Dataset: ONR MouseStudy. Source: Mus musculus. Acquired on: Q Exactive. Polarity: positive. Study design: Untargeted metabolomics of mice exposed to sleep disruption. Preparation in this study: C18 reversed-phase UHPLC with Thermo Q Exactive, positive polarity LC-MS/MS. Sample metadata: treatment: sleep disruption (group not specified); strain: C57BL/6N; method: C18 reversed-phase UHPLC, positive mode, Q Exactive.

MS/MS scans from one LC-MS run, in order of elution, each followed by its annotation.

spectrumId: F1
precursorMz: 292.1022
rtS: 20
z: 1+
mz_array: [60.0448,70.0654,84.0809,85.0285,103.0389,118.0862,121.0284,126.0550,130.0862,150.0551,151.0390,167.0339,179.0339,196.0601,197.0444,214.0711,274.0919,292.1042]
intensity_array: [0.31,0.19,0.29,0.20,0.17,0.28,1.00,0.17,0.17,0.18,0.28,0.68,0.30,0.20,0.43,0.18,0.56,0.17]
Composition C11H18NO8+; not identified further. Class: Organooxygen compounds. Estimated probability 1.00.
Fragment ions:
292.1042 = precursor
274.0919 = C11H16NO7+ loss of H2O
214.0711 = C9H12NO5+ loss of C2H6O3
197.0444 = C9H9O5+ loss of C2H9NO3
196.0601 = C9H10NO4+ loss of C2H8O4
179.0339 = C9H7O4+
167.0339 = C8H7O4+
151.0390 = C8H7O3+
150.0551 = C8H8NO2+
130.0862 = C6H12NO2+
126.0550 = C6H8NO2+
121.0284 = C7H5O2+
118.0862 = C5H12NO2+
103.0389 = C4H7O3+
85.0285 = C4H5O2+
84.0809 = C5H10N+
70.0654 = C4H8N+
60.0448 = C2H6NO+

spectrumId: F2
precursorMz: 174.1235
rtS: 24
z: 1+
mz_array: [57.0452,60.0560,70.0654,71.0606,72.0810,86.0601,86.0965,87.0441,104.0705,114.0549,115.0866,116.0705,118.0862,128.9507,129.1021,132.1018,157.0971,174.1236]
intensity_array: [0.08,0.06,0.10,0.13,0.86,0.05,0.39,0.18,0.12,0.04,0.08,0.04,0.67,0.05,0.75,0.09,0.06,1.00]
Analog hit: Gly-Val | CC(C)C(NC(=O)CN)C(=O)O | [M+H]+ | delta -0.9840 | +HN -O. So [M+H]+ of C7H15N3O2. The scaffold is a hypothesis.
Fragment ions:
174.1236 = precursor
157.0971 = C7H13N2O2+ loss of NH3
129.1021 = C6H13N2O+ loss of CH3NO
118.0862 = C5H12NO2+ loss of C2H4N2
116.0705 = C5H10NO2+ loss of C2H6N2
115.0866 = C5H11N2O+ loss of C2H5NO
114.0549 = C5H8NO2+ loss of C2H8N2
104.0705 = C4H10NO2+ loss of C3H6N2
87.0441 = C4H7O2+ loss of C3H9N3
86.0965 = C5H12N+ loss of C2H4N2O2
86.0601 = C4H8NO+ loss of C3H8N2O
72.0810 = C4H10N+
70.0654 = C4H8N+

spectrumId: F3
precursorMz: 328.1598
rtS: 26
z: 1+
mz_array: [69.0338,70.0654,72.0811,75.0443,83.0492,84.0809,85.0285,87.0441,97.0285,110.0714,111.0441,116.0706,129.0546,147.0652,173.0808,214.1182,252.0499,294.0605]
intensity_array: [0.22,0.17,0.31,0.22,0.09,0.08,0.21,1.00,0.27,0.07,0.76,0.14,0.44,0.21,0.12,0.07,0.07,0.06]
Composition C12H26NO9+; not identified further. Estimated probability 0.99.
Fragment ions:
173.0808 = C8H13O4+
147.0652 = C6H11O4+
129.0546 = C6H9O3+
111.0441 = C6H7O2+
97.0285 = C5H5O2+
87.0441 = C4H7O2+
85.0285 = C4H5O2+
83.0492 = C5H7O+
75.0443 = C3H7O2+
69.0338 = C4H5O+

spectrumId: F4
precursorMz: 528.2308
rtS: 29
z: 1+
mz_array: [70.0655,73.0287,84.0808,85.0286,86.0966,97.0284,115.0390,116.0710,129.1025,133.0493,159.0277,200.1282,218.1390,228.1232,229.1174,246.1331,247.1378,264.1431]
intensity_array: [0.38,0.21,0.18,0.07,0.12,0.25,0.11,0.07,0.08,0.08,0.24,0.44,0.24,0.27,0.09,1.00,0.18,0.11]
Composition C21H38NO14+; not identified further. Estimated probability 0.90.
Fragment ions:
264.1431 = C11H22NO6+
246.1331 = C11H20NO5+
228.1232 = C11H18NO4+
218.1390 = C10H20NO4+
200.1282 = C10H18NO3+
133.0493 = C5H9O4+
116.0710 = C5H10NO2+
115.0390 = C5H7O3+
97.0284 = C5H5O2+
86.0966 = C5H12N+
85.0286 = C4H5O2+
84.0808 = C5H10N+
73.0287 = C3H5O2+
70.0655 = C4H8N+

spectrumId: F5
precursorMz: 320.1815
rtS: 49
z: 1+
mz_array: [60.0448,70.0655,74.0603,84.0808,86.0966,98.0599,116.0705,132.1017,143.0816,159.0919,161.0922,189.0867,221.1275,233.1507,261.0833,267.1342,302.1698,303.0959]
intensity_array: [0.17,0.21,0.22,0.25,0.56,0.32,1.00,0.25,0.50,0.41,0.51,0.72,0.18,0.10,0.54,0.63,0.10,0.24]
Ion C13H26N3O6+, likely [M+H]+ of C13H25N3O6; structure open. Class: Carboxylic acids and derivatives. Estimated probability 0.96.
Fragment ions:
302.1698 = C13H24N3O5+ loss of H2O
267.1342 = C13H19N2O4+ loss of 2 H2O + NH3
233.1507 = C10H21N2O4+ loss of C3H5NO2
221.1275 = C12H17N2O2+ loss of CH9NO4
189.0867 = C7H13N2O4+
161.0922 = C6H13N2O3+
159.0919 = C10H11N2+
143.0816 = C6H11N2O2+
132.1017 = C6H14NO2+
116.0705 = C5H10NO2+
98.0599 = C5H8NO+
86.0966 = C5H12N+
84.0808 = C5H10N+
74.0603 = C3H8NO+
70.0655 = C4H8N+
60.0448 = C2H6NO+
Candidates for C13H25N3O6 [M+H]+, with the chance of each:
Ser-Thr-Ile, CCC(C)C(NC(=O)C(NC(=O)C(N)CO)C(C)O)C(=O)O, p=7%
Ser-Thr-Leu, CC(C)CC(NC(=O)C(NC(=O)C(N)CO)C(C)O)C(=O)O, p=6%
other, p=87%

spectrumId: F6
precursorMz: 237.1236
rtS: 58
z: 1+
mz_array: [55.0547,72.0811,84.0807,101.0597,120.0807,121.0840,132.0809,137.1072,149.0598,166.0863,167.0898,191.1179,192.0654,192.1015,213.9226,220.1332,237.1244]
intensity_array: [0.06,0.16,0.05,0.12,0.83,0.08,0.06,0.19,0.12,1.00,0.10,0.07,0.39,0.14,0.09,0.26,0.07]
[M+H]+ of C12H16N2O3. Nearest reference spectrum Ala-phe, CC(N)C(=O)NC(Cc1ccccc1)C(=O)O; the fit is partial, so an isomer is as likely. (Organic acids and derivatives / Carboxylic acids and derivatives).
Fragment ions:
237.1244 = precursor
191.1179 = C11H15N2O+ loss of CH2O2
166.0863 = C9H12NO2+ loss of C3H5NO
149.0598 = C9H9O2+ loss of C3H8N2O
120.0807 = C8H10N+

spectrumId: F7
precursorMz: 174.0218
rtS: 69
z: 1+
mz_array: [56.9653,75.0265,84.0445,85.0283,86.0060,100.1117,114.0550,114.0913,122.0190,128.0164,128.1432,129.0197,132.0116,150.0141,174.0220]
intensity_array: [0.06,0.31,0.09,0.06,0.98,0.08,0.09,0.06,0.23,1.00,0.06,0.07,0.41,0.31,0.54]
Composition C6H8NO3S+; not identified further. Estimated probability 0.94.
Fragment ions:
174.0220 = precursor
132.0116 = C4H6NO2S+ loss of C2H2O
128.0164 = C5H6NOS+ loss of CH2O2
114.0550 = C5H8NO2+ loss of COS
86.0060 = C3H4NS+ loss of C3H4O3
85.0283 = C4H5O2+ loss of C2H3NOS
84.0445 = C4H6NO+ loss of C2H2O2S
75.0265 = C3H7S+ loss of C3HNO3
Candidates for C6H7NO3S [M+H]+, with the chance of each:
7-oxo-4-thia-1-azabicyclo[3.2.0]heptane-2-carboxylic acid, O=C(O)C1CSC2CC(=O)N21, p=17%
CC(=O)C1=NC(C(=O)O)CS1 (in silico), p=16%
7-oxo-4-thia-1-azabicyclo[3.2.0]heptane-3-carboxylic acid, O=C(O)C1CN2C(=O)CC2S1, p=4%
other, p=63%

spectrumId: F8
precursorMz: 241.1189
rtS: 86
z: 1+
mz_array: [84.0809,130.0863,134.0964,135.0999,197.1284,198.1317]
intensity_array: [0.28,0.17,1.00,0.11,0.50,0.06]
Ion C11H17N2O4+, likely [M+H]+ of C11H16N2O4; structure open. Estimated probability 0.91.
Fragment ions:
197.1284 = C10H17N2O2+ loss of CO2
134.0964 = C9H12N+
130.0863 = C6H12NO2+
84.0809 = C5H10N+
Candidates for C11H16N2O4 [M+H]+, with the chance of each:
NC(CCCCn1cccc1C(=O)O)C(=O)O (in silico), p=12%
other, p=88%

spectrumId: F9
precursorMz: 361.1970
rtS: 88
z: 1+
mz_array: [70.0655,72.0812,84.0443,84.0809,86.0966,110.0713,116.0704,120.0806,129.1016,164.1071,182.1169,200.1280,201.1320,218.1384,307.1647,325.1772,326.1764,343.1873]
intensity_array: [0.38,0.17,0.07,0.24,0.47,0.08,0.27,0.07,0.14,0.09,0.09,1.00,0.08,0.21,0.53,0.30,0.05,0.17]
Ion C16H29N2O7+, likely [M+H]+ of C16H28N2O7; structure open. Class: Carboxylic acids and derivatives. Estimated probability 0.86.
Fragment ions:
343.1873 = C16H27N2O6+ loss of H2O
325.1772 = C16H25N2O5+ loss of 2 H2O
307.1647 = C16H23N2O4+ loss of 3 H2O
218.1384 = C10H20NO4+
200.1280 = C10H18NO3+
182.1169 = C10H16NO2+
164.1071 = C10H14NO+
129.1016 = C6H13N2O+
120.0806 = C8H10N+
116.0704 = C5H10NO2+
86.0966 = C5H12N+
84.0809 = C5H10N+
84.0443 = C4H6NO+
72.0812 = C4H10N+
70.0655 = C4H8N+

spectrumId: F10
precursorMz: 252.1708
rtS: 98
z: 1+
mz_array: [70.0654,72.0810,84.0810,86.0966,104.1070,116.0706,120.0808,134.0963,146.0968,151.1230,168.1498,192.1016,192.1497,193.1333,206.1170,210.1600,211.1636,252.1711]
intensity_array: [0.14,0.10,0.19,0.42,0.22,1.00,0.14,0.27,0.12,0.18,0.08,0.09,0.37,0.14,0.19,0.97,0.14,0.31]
Ion C13H22N3O2+, likely [M+H]+ of C13H21N3O2; structure open. Estimated probability 0.77.
Fragment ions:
252.1711 = precursor
210.1600 = C11H20N3O+ loss of C2H2O
206.1170 = C12H16NO2+ loss of CH6N2
193.1333 = C11H17N2O+ loss of C2H5NO
192.1497 = C11H18N3+ loss of C2H4O2
192.1016 = C11H14NO2+ loss of C2H8N2
168.1498 = C9H18N3+ loss of C4H4O2
151.1230 = C9H15N2+
146.0968 = C10H12N+
134.0963 = C9H12N+
120.0808 = C8H10N+
116.0706 = C5H10NO2+
104.1070 = C5H14NO+
86.0966 = C5H12N+
84.0810 = C5H10N+
72.0810 = C4H10N+
70.0654 = C4H8N+

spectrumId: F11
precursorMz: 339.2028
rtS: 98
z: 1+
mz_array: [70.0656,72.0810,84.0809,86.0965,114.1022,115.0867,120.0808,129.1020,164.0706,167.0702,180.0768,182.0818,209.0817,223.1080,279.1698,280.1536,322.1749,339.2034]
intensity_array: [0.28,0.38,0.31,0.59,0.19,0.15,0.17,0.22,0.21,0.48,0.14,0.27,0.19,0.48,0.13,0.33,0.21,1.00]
Ion C16H27N4O4+, likely [M+H]+ of C16H26N4O4; structure open. Estimated probability 0.89.
Fragment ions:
339.2034 = precursor
322.1749 = C16H24N3O4+ loss of NH3
280.1536 = C15H22NO4+ loss of CH5N3
279.1698 = C15H23N2O3+ loss of CH4N2O
223.1080 = C11H15N2O3+
209.0817 = C11H13O4+
182.0818 = C9H12NO3+
180.0768 = C8H10N3O2+
167.0702 = C9H11O3+
164.0706 = C9H10NO2+
129.1020 = C6H13N2O+
120.0808 = C8H10N+
115.0867 = C5H11N2O+
114.1022 = C5H12N3+
86.0965 = C5H12N+
84.0809 = C5H10N+
72.0810 = C4H10N+
70.0656 = C4H8N+
Candidates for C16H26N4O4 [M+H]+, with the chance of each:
COc1cc(CCC(=O)NCCCCN=C(N)N)cc(OC)c1O (in silico), p=12%
other, p=88%

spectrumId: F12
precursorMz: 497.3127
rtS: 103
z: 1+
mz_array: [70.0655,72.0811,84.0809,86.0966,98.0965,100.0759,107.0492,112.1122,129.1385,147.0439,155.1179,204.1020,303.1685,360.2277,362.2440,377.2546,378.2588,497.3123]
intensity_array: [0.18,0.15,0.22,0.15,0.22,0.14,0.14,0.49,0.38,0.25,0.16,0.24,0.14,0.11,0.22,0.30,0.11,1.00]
Ion C28H41N4O4+, likely [M+H]+ of C28H40N4O4; structure open. Estimated probability 0.92.
Fragment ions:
497.3123 = precursor
377.2546 = C20H33N4O3+
362.2440 = C20H32N3O3+
360.2277 = C20H30N3O3+
204.1020 = C12H14NO2+
155.1179 = C8H15N2O+
147.0439 = C9H7O2+
129.1385 = C7H17N2+
112.1122 = C7H14N+
107.0492 = C7H7O+
100.0759 = C5H10NO+
98.0965 = C6H12N+
86.0966 = C5H12N+
84.0809 = C5H10N+
72.0811 = C4H10N+
70.0655 = C4H8N+
Candidates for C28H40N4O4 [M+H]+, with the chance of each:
O=C1CC(c2ccc(O)cc2)NCCCNCCCCN(C(=O)CCc2ccc(O)cc2)CCCN1 (in silico), p=20%
other, p=80%

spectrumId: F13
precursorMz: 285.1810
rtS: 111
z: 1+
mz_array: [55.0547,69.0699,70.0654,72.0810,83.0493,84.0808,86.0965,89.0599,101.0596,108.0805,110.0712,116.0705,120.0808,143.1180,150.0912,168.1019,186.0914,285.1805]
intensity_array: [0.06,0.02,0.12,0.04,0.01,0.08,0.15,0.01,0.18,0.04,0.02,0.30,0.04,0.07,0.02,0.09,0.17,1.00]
Tentative composition C14H25N2O4+. Estimated probability 0.59.
Fragment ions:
285.1805 = precursor
186.0914 = C12H12NO+ loss of C2H13NO3
168.1019 = C9H14NO2+
150.0912 = C9H12NO+
143.1180 = C7H15N2O+
120.0808 = C8H10N+
116.0705 = C5H10NO2+
108.0805 = C7H10N+
101.0596 = C5H9O2+
86.0965 = C5H12N+
84.0808 = C5H10N+
83.0493 = C5H7O+
72.0810 = C4H10N+
70.0654 = C4H8N+
69.0699 = C5H9+
55.0547 = C4H7+

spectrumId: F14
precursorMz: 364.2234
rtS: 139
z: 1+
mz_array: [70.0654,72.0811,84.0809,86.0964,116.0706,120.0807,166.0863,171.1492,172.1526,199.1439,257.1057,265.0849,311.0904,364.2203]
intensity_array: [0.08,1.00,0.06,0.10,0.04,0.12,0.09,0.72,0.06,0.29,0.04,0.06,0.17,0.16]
Ion C19H30N3O4+, likely [M+H]+ of C19H29N3O4; structure open. Class: Polypeptides. Estimated probability 0.97.
Fragment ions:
364.2203 = precursor
199.1439 = C10H19N2O2+
171.1492 = C9H19N2O+
166.0863 = C9H12NO2+
120.0807 = C8H10N+
116.0706 = C5H10NO2+
86.0964 = C5H12N+
84.0809 = C5H10N+
72.0811 = C4H10N+
70.0654 = C4H8N+
Candidates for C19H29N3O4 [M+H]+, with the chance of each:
Val-Val-Phe, CC(C)C(N)C(=O)NC(C(=O)NC(Cc1ccccc1)C(=O)O)C(C)C, p=44%
other, p=56%

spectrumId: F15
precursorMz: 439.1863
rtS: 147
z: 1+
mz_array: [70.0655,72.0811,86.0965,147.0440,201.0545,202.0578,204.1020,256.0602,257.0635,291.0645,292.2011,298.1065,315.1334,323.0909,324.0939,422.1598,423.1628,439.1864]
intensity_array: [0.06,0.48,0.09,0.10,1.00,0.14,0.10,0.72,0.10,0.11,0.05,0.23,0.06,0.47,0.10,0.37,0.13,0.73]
Tentative composition C24H27N2O6+. Estimated probability 0.88.
Fragment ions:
439.1864 = precursor
422.1598 = C24H24NO6+ loss of NH3
323.0909 = C19H15O5+
315.1334 = C17H19N2O4+
298.1065 = C17H16NO4+
291.0645 = C18H11O4+
256.0602 = C14H10NO4+
204.1020 = C12H14NO2+
201.0545 = C12H9O3+
147.0440 = C9H7O2+
86.0965 = C5H12N+
72.0811 = C4H10N+
70.0655 = C4H8N+

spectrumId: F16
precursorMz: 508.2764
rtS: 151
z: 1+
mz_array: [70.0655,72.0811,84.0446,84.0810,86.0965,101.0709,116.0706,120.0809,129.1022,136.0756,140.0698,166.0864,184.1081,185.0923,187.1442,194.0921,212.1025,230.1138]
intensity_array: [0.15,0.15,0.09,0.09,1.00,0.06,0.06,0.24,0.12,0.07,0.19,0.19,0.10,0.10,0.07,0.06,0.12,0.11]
Ion C24H38N5O7+, likely [M+H]+ of C24H37N5O7; structure open. Class: Polypeptides. Estimated probability 0.99.
Fragment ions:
230.1138 = C9H16N3O4+
212.1025 = C9H14N3O3+
194.0921 = C9H12N3O2+
187.1442 = C9H19N2O2+
185.0923 = C8H13N2O3+
184.1081 = C8H14N3O2+
166.0864 = C9H12NO2+
140.0698 = C7H10NO2+
136.0756 = C8H10NO+
129.1022 = C6H13N2O+
120.0809 = C8H10N+
116.0706 = C5H10NO2+
101.0709 = C4H9N2O+
86.0965 = C5H12N+
84.0810 = C5H10N+
84.0446 = C4H6NO+
72.0811 = C4H10N+
70.0655 = C4H8N+
Candidates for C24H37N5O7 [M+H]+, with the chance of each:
CC(C)CC(NC(=O)C(NC(=O)C(N)CCC(N)=O)C(C)O)C(=O)NC(Cc1ccccc1)C(=O)O (in silico), p=18%
other, p=82%

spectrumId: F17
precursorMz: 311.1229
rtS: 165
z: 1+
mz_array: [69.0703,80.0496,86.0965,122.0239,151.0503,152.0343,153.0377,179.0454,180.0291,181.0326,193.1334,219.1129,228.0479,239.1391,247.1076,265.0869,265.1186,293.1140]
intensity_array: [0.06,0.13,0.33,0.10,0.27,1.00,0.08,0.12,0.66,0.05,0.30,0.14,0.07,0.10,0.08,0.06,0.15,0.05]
Ion C14H19N2O6+, likely [M+H]+ of C14H18N2O6; structure open. Class: Carboxylic acids and derivatives. Estimated probability 0.95.
Fragment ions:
293.1140 = C14H17N2O5+ loss of H2O
265.1186 = C13H17N2O4+ loss of CH2O2
247.1076 = C13H15N2O3+ loss of CH2O2 + H2O
239.1391 = C12H19N2O3+ loss of C2O3
219.1129 = C12H15N2O2+ loss of C2H4O4
193.1334 = C11H17N2O+
180.0291 = C8H6NO4+
179.0454 = C8H7N2O3+
152.0343 = C7H6NO3+
151.0503 = C7H7N2O2+
122.0239 = C6H4NO2+
86.0965 = C5H12N+
80.0496 = C5H6N+
69.0703 = C5H9+

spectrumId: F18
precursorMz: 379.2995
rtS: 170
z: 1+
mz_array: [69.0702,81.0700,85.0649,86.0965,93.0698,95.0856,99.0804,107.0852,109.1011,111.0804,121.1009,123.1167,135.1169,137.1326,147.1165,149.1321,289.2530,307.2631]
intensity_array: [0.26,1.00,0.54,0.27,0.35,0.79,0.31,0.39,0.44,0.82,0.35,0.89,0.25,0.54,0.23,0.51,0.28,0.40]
The ion is best explained as C27H39O+.
Fragment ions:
289.2530 = C20H33O+ loss of C7H6
149.1321 = C11H17+
147.1165 = C11H15+
137.1326 = C10H17+
135.1169 = C10H15+
123.1167 = C9H15+
121.1009 = C9H13+
111.0804 = C7H11O+
109.1011 = C8H13+
107.0852 = C8H11+
99.0804 = C6H11O+
95.0856 = C7H11+
93.0698 = C7H9+
85.0649 = C5H9O+
81.0700 = C6H9+
69.0702 = C5H9+

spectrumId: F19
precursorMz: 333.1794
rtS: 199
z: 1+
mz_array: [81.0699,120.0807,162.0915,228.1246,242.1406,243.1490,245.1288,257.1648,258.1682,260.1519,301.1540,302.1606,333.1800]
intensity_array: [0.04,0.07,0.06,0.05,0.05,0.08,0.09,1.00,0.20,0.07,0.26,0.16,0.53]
Ion C18H25N2O4+, likely [M+H]+ of C18H24N2O4; structure open. Estimated probability 0.97.
Fragment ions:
333.1800 = precursor
301.1540 = C17H21N2O3+ loss of CH4O
257.1648 = C16H21N2O+ loss of C2H4O3
245.1288 = C14H17N2O2+ loss of C4H8O2
243.1490 = C15H19N2O+ loss of C3H6O3
162.0915 = C10H12NO+
120.0807 = C8H10N+
81.0699 = C6H9+

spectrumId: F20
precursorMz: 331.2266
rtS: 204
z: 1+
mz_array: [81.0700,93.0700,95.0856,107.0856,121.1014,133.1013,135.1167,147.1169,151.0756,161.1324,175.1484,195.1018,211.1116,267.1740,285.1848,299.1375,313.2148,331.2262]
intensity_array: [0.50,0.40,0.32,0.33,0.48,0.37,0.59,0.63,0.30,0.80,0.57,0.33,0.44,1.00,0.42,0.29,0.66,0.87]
Composition C21H31O3+; not identified further. Estimated probability 1.00.
Fragment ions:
331.2262 = precursor
313.2148 = C21H29O2+ loss of H2O
285.1848 = C19H25O2+ loss of C2H6O
267.1740 = C19H23O+ loss of C2H8O2
195.1018 = C11H15O3+
175.1484 = C13H19+
161.1324 = C12H17+
151.0756 = C9H11O2+
147.1169 = C11H15+
135.1167 = C10H15+
133.1013 = C10H13+
121.1014 = C9H13+
107.0856 = C8H11+
95.0856 = C7H11+
93.0700 = C7H9+
81.0700 = C6H9+

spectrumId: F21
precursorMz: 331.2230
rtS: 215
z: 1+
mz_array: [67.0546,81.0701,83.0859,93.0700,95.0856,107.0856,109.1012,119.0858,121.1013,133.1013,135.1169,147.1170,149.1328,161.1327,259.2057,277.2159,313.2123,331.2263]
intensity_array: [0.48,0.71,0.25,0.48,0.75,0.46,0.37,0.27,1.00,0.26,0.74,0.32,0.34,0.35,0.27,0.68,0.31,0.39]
C19H32NaO3+ fits the precursor and fragments; [M+Na]+ of C19H32O3. Structure not assigned.
Fragment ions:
331.2263 = precursor
313.2123 = C19H30NaO2+ loss of H2O
277.2159 = C18H29O2+ loss of CH3NaO
259.2057 = C18H27O+ loss of CH5NaO2
161.1327 = C12H17+
149.1328 = C11H17+
147.1170 = C11H15+
135.1169 = C10H15+
133.1013 = C10H13+
121.1013 = C9H13+
119.0858 = C9H11+
109.1012 = C8H13+
107.0856 = C8H11+
95.0856 = C7H11+
93.0700 = C7H9+
83.0859 = C6H11+
81.0701 = C6H9+
67.0546 = C5H7+

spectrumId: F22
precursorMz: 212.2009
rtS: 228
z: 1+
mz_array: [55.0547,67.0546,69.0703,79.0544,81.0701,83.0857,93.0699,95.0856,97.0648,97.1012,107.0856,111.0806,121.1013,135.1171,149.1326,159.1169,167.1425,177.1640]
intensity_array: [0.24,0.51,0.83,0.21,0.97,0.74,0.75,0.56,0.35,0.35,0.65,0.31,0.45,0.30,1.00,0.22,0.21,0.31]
Composition C13H26NO+; not identified further. Estimated probability 1.00.
Fragment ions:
177.1640 = C13H21+ loss of H2O + NH3
167.1425 = C11H19O+ loss of C2H7N
149.1326 = C11H17+ loss of C2H9NO
135.1171 = C10H15+ loss of C3H11NO
111.0806 = C7H11O+
107.0856 = C8H11+
97.1012 = C7H13+
97.0648 = C6H9O+
95.0856 = C7H11+
93.0699 = C7H9+
83.0857 = C6H11+
81.0701 = C6H9+
79.0544 = C6H7+
69.0703 = C5H9+
67.0546 = C5H7+
55.0547 = C4H7+

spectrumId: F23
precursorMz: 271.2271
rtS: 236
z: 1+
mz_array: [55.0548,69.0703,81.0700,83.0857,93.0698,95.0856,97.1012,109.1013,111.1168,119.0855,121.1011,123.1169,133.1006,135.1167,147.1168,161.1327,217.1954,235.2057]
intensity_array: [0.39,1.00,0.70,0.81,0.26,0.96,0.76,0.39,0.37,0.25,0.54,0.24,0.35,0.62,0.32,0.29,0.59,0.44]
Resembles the [M+H]+ spectrum of Nephrosteranic acid (CCCCCCCCCCCC1OC(=O)C(C)C1C(=O)O, m/z 299.2217); the precursor differs by -CO. That gives C16H30O3 ([M+H]+). The scaffold is a hypothesis.
Fragment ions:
235.2057 = C16H27O+ loss of 2 H2O
217.1954 = C16H25+ loss of 3 H2O
147.1168 = C11H15+
135.1167 = C10H15+
133.1006 = C10H13+
123.1169 = C9H15+
121.1011 = C9H13+
119.0855 = C9H11+
109.1013 = C8H13+
97.1012 = C7H13+
95.0856 = C7H11+
93.0698 = C7H9+
83.0857 = C6H11+
81.0700 = C6H9+
69.0703 = C5H9+
55.0548 = C4H7+

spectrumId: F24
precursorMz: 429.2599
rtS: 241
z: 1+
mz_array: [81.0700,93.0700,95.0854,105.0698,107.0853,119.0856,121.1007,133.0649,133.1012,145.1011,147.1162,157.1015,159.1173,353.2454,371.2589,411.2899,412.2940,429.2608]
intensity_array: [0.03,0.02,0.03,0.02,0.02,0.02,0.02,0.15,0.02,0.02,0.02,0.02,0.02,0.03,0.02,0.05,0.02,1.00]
Ion C24H38NaO5+, likely [M+Na]+ of C24H38O5; structure open. Class: Steroids and steroid derivatives. Estimated probability 0.95.
Fragment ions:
429.2608 = precursor
371.2589 = C24H35O3+ loss of H3NaO2
353.2454 = C22H34NaO2+ loss of C2H4O3
159.1173 = C12H15+
157.1015 = C12H13+
147.1162 = C11H15+
145.1011 = C11H13+
133.1012 = C10H13+
133.0649 = C9H9O+
121.1007 = C9H13+
119.0856 = C9H11+
107.0853 = C8H11+
105.0698 = C8H9+
95.0854 = C7H11+
93.0700 = C7H9+
81.0700 = C6H9+
Candidates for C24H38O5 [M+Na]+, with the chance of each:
3-Dehydrocholic acid, CC(CCC(=O)O)C1CCC2C3C(O)CC4CC(=O)CCC4(C)C3CC(O)C12C, p=26%
3alpha,6beta,7beta-Trihydroxy-5beta-chol-22-en-24-oic Acid, CC(C=CC(=O)O)C1CCC2C3C(O)C(O)C4CC(O)CCC4(C)C3CCC12C, p=6%
CC1CCC(=O)OC2CC3C4C(O)CC5CC(O)CCC5(C)C4CC(O)C3(C)C12, p=3%
other, p=65%

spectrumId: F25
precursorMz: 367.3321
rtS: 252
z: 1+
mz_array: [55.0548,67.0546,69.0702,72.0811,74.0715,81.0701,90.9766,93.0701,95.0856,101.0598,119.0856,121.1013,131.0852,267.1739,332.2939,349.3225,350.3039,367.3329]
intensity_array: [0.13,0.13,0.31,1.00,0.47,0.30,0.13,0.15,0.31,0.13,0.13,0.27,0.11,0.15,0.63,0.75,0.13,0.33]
Composition C22H43N2O2+; not identified further. Estimated probability 1.00.
Fragment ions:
367.3329 = precursor
350.3039 = C22H40NO2+ loss of NH3
349.3225 = C22H41N2O+ loss of H2O
332.2939 = C22H38NO+ loss of H2O + NH3
131.0852 = C10H11+
121.1013 = C9H13+
119.0856 = C9H11+
101.0598 = C5H9O2+
95.0856 = C7H11+
93.0701 = C7H9+
81.0701 = C6H9+
72.0811 = C4H10N+
69.0702 = C5H9+
67.0546 = C5H7+
55.0548 = C4H7+

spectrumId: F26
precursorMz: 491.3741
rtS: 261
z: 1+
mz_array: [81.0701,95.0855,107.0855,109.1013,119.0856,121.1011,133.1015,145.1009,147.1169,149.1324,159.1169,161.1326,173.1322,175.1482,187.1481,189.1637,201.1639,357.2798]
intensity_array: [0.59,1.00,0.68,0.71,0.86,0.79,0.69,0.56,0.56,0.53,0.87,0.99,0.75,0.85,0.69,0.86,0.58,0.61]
Composition C30H51O5+; not identified further. Class: Prenol lipids. Estimated probability 1.00.
Fragment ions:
357.2798 = C24H37O2+
201.1639 = C15H21+
189.1637 = C14H21+
187.1481 = C14H19+
175.1482 = C13H19+
173.1322 = C13H17+
161.1326 = C12H17+
159.1169 = C12H15+
149.1324 = C11H17+
147.1169 = C11H15+
145.1009 = C11H13+
133.1015 = C10H13+
121.1011 = C9H13+
119.0856 = C9H11+
109.1013 = C8H13+
107.0855 = C8H11+
95.0855 = C7H11+
81.0701 = C6H9+

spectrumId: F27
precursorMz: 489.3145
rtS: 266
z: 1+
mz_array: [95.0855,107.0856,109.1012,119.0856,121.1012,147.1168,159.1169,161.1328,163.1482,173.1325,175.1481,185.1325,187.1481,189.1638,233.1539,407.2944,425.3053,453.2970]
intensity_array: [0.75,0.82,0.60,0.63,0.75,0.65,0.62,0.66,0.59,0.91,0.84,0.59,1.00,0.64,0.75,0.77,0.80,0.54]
Level 4: C30H45ClO3 | [M+H]+.
Fragment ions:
425.3053 = C28H41O3+ loss of C2H5Cl
407.2944 = C28H39O2+ loss of C2H7ClO
233.1539 = C15H21O2+
189.1638 = C14H21+
187.1481 = C14H19+
185.1325 = C14H17+
175.1481 = C13H19+
173.1325 = C13H17+
163.1482 = C12H19+
161.1328 = C12H17+
159.1169 = C12H15+
147.1168 = C11H15+
121.1012 = C9H13+
119.0856 = C9H11+
109.1012 = C8H13+
107.0856 = C8H11+
95.0855 = C7H11+

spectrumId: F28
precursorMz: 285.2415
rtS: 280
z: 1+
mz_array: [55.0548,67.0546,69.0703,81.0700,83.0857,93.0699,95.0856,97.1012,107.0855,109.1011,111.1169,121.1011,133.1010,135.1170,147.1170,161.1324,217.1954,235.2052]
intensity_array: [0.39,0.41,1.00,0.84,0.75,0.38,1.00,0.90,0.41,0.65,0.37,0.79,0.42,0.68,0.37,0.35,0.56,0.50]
Composition C17H33O3+; not identified further. Class: Fatty Acyls. Estimated probability 1.00.
Fragment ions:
235.2052 = C16H27O+ loss of CH6O2
217.1954 = C16H25+ loss of CH8O3
147.1170 = C11H15+
135.1170 = C10H15+
133.1010 = C10H13+
121.1011 = C9H13+
111.1169 = C8H15+
109.1011 = C8H13+
107.0855 = C8H11+
97.1012 = C7H13+
95.0856 = C7H11+
93.0699 = C7H9+
83.0857 = C6H11+
81.0700 = C6H9+
69.0703 = C5H9+
67.0546 = C5H7+
55.0548 = C4H7+

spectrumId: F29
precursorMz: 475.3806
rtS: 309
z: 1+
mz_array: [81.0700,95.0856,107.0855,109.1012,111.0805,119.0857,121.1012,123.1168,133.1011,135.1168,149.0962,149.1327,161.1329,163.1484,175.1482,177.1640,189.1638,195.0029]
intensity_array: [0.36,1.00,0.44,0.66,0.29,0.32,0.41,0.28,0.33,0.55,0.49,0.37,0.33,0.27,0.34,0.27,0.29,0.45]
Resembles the [M+H]+ spectrum of 22-Hydoxy-2-hopen-1-one (CC(C)(O)C1CCC2(C)C1CCC1(C)C2CCC2C3(C)C(=O)C=CC(C)(C)C3CCC21C, m/z 441.3727); the precursor differs by +H2O2. Ion C30H51O4+, neutral C30H50O4. The link is tentative.
Fragment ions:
189.1638 = C14H21+
177.1640 = C13H21+
175.1482 = C13H19+
163.1484 = C12H19+
161.1329 = C12H17+
149.1327 = C11H17+
149.0962 = C10H13O+
135.1168 = C10H15+
133.1011 = C10H13+
123.1168 = C9H15+
121.1012 = C9H13+
119.0857 = C9H11+
109.1012 = C8H13+
107.0855 = C8H11+
95.0856 = C7H11+
81.0700 = C6H9+
